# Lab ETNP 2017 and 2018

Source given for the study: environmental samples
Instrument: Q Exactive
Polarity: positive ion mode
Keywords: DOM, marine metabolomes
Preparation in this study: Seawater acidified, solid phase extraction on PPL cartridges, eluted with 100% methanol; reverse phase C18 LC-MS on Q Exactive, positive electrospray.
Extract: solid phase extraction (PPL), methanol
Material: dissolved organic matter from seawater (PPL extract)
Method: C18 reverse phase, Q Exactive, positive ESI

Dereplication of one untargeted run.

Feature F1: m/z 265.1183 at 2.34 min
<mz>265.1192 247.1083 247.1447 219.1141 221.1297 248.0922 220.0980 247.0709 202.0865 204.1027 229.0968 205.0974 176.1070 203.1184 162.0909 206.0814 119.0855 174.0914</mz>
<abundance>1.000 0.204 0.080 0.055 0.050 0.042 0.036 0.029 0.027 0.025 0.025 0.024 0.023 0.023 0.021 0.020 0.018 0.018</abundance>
<label>"C13H17N2O4+ precursor" "C13H15N2O3+ loss of H2O" "" "" "" "C13H14NO4+ loss of NH3" "" "" "C12H12NO2+ loss of CH5NO2" "C12H14NO2+ loss of CH3NO2" "C13H13N2O2+ loss of 2 H2O" "C11H13N2O2+ loss of C2H4O2" "C11H14NO+ loss of C2H3NO3" "C12H15N2O+ loss of CH2O3" "C10H12NO+" "C11H12NO3+ loss of C2H5NO" "C9H11+" "C11H12NO+ loss of C2H5NO3"</label>
Result: Ion formula C13H17N2O4+; adduct and structure open. May be an in-source fragment. Confidence 0.99.

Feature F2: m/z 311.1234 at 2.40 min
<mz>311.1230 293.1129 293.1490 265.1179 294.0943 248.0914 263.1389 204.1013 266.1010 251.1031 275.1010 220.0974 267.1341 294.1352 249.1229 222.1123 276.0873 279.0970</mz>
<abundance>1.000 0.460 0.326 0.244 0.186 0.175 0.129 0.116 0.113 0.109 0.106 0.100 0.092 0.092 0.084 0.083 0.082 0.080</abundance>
<label>"C14H19N2O6+ precursor" "C14H17N2O5+ loss of H2O" "" "C13H17N2O4+ loss of CH2O2" "" "C13H14NO4+ loss of CH5NO2" "" "C12H14NO2+" "" "C12H15N2O4+ loss of C2H4O2" "" "C12H14NO3+ loss of C2H5NO3" "C13H19N2O4+ loss of CO2" "" "C13H17N2O3+ loss of CH2O3" "C12H16NO3+ loss of C2H3NO3" "C14H14NO5+ loss of H2O + NH3" "C13H15N2O5+ loss of CH4O"</label>
Result: Ion formula C14H19N2O6+; adduct and structure open. Confidence 1.00.

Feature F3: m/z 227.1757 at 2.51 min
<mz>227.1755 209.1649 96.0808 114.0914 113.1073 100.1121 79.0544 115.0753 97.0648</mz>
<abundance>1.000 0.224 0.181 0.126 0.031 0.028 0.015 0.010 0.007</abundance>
<label>"C12H23N2O2+ precursor" "C12H21N2O+ loss of H2O" "C6H10N+" "C6H12NO+" "C6H13N2+" "C6H14N+" "C6H7+" "C6H11O2+" ""</label>
Result: Ion formula C12H23N2O2+; adduct and structure open. Confidence 0.99.
